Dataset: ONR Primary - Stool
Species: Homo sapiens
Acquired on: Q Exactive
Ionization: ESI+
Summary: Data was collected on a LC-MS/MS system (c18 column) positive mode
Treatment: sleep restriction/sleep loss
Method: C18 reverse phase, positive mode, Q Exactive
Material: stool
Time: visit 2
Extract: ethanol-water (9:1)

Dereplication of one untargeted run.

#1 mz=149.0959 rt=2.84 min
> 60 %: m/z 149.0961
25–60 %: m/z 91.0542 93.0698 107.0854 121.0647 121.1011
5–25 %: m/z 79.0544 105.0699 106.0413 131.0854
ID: The ion is C10H13O+. (p = 1.00).
Fragment ions: m/z 149.0961 precursor; m/z 131.0854 C10H11+ (H2O lost); m/z 121.0647 C8H9O+ (C2H4 lost); m/z 107.0854 C8H11+ (C2H2O lost); m/z 106.0413 C7H6O+•; m/z 105.0699 C8H9+ (C2H4O lost); m/z 93.0698 C7H9+ (C3H4O lost); m/z 91.0542 C7H7+ (C3H6O lost); m/z 79.0544 C6H7+ (C4H6O lost)

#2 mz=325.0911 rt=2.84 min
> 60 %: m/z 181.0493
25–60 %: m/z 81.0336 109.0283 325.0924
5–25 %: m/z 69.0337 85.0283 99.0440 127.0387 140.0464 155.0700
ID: The ion is C15H17O8+. (p = 0.98).
Candidates for C15H20O10 [M+H-2H2O]+, with the chance of each: COc1cc(C(=O)OCC2OC(O)C(O)C(O)C2O)cc(OC)c1O, p=0.28; other, p=0.72
Fragment ions: m/z 325.0924 precursor; m/z 181.0493 C9H9O4+; m/z 155.0700 C8H11O3+; m/z 127.0387 C6H7O3+; m/z 109.0283 C6H5O2+; m/z 99.0440 C5H7O2+; m/z 85.0283 C4H5O2+; m/z 81.0336 C5H5O+; m/z 69.0337 C4H5O+

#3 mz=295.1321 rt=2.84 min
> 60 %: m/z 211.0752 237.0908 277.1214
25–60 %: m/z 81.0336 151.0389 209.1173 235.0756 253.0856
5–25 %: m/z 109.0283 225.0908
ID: The ion is C19H19O3+. (p = 1.00).
Fragment ions: m/z 277.1214 C19H17O2+ (H2O lost); m/z 253.0856 C16H13O3+ (C3H6 lost); m/z 237.0908 C16H13O2+ (C3H6O lost); m/z 235.0756 C16H11O2+ (C3H8O lost); m/z 225.0908 C15H13O2+ (C4H6O lost); m/z 211.0752 C14H11O2+ (C5H8O lost); m/z 151.0389 C8H7O3+; m/z 109.0283 C6H5O2+; m/z 81.0336 C5H5O+

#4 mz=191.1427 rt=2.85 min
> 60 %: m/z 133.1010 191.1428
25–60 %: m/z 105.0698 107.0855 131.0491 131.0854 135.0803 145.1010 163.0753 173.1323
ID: The ion is C13H19O+. (p = 1.00).
Fragment ions: m/z 191.1428 precursor; m/z 173.1323 C13H17+ (H2O lost); m/z 145.1010 C11H13+ (C2H6O lost); m/z 131.0854 C10H11+ (C3H8O lost); m/z 107.0855 C8H11+ (C5H8O lost); m/z 105.0698 C8H9+ (C5H10O lost)

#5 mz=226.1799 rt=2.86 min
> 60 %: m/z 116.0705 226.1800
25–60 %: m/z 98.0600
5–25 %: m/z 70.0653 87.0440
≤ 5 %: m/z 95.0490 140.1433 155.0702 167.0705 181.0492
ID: The ion is C13H24NO2+. (p = 0.99).
Candidates for C13H23NO2 [M+H]+, with the chance of each: CC(C)(C)C1=CCN(CCCC(=O)O)CC1 (in silico), p=0.13; other, p=0.87
Fragment ions: m/z 226.1800 precursor; m/z 116.0705 C5H10NO2+; m/z 98.0600 C5H8NO+; m/z 87.0440 C4H7O2+; m/z 70.0653 C4H8N+

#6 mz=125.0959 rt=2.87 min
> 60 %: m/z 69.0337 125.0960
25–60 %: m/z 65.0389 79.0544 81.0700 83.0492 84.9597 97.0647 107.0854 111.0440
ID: The ion is C8H13O+. Possibly formed in the source. (p = 1.00).
Fragment ions: m/z 107.0854 C8H11+ (H2O lost); m/z 97.0647 C6H9O+ (C2H4 lost); m/z 83.0492 C5H7O+ (C3H6 lost); m/z 81.0700 C6H9+ (C2H4O lost); m/z 79.0544 C6H7+ (C2H6O lost); m/z 69.0337 C4H5O+ (C4H8 lost); m/z 65.0389 C5H5+ (C3H8O lost)

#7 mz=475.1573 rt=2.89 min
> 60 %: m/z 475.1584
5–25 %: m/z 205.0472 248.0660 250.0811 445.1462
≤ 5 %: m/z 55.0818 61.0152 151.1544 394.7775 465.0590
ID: Likely formula C22H28O10 ([M+Na]+, ion C22H28NaO10+). (p = 0.94).
Fragment ions: m/z 475.1584 precursor; m/z 445.1462 C21H26NaO9+ (CH2O lost); m/z 250.0811 C11H15NaO5+•; m/z 248.0660 C11H13NaO5+•; m/z 205.0472 C9H10NaO4+

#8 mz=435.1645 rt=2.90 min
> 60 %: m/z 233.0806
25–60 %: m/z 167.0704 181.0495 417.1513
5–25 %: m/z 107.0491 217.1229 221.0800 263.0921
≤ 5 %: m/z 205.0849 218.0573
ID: Likely formula C22H26O9 ([M+H]+, ion C22H27O9+). Class: Furanoid lignans. (p = 0.96).
Candidates for C22H26O9 [M+H]+, with the chance of each: Ciwujiatone, COc1cc(C(=O)C2COC(c3cc(OC)c(O)c(OC)c3)C2CO)cc(OC)c1O, p=0.45; COc1cc(C2OCC3C2COC3(O)c2cc(OC)c(O)c(OC)c2)cc(OC)c1O (in silico), p=0.03; other, p=0.52
Fragment ions: m/z 263.0921 C14H15O5+; m/z 233.0806 C13H13O4+; m/z 221.0800 C12H13O4+; m/z 217.1229 C14H17O2+; m/z 205.0849 C12H13O3+; m/z 181.0495 C9H9O4+; m/z 167.0704 C9H11O3+; m/z 107.0491 C7H7O+

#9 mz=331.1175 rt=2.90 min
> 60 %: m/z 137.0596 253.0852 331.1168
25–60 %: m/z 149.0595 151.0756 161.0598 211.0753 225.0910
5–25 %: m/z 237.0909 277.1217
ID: Likely formula C18H18O6 ([M+H]+, ion C18H19O6+). (p = 0.87).
Candidates for C18H18O6 [M+H]+, with the chance of each: Ficusal, COc1cc(C2Oc3c(OC)cc(C=O)cc3C2CO)ccc1O, p=0.34; COc1cc(O)cc(C2Oc3c(OC)cc(C=O)cc3C2CO)c1, p=0.10; other, p=0.56
Fragment ions: m/z 331.1168 precursor; m/z 253.0852 C16H13O3+ (C2H6O3 lost); m/z 237.0909 C16H13O2+ (C2H6O4 lost); m/z 225.0910 C15H13O2+; m/z 211.0753 C14H11O2+; m/z 161.0598 C10H9O2+; m/z 151.0756 C9H11O2+; m/z 149.0595 C9H9O2+; m/z 137.0596 C8H9O2+

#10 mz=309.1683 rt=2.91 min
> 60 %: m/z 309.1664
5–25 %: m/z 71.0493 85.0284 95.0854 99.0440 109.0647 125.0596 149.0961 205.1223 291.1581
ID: No confident match or formula.

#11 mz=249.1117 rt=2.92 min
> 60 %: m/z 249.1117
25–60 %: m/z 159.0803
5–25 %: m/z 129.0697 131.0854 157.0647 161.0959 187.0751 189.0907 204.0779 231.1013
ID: The ion is C14H17O4+. (p = 1.00).
Fragment ions: m/z 249.1117 precursor; m/z 231.1013 C14H15O3+ (H2O lost); m/z 204.0779 C12H12O3+•; m/z 189.0907 C12H13O2+ (C2H4O2 lost); m/z 187.0751 C12H11O2+ (C2H6O2 lost); m/z 161.0959 C11H13O+ (C3H4O3 lost); m/z 159.0803 C11H11O+ (C3H6O3 lost); m/z 157.0647 C11H9O+ (C3H8O3 lost); m/z 131.0854 C10H11+; m/z 129.0697 C10H9+

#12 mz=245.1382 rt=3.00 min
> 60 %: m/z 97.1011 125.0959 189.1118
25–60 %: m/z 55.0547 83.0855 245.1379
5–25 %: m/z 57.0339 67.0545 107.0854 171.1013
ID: The ion is C12H21O5+. Possibly formed in the source. (p = 1.00).
Fragment ions: m/z 245.1379 precursor; m/z 189.1118 C9H17O4+ (C3H4O lost); m/z 171.1013 C9H15O3+ (C3H6O2 lost); m/z 107.0854 C8H11+; m/z 97.1011 C7H13+; m/z 83.0855 C6H11+; m/z 67.0545 C5H7+; m/z 57.0339 C3H5O+; m/z 55.0547 C4H7+
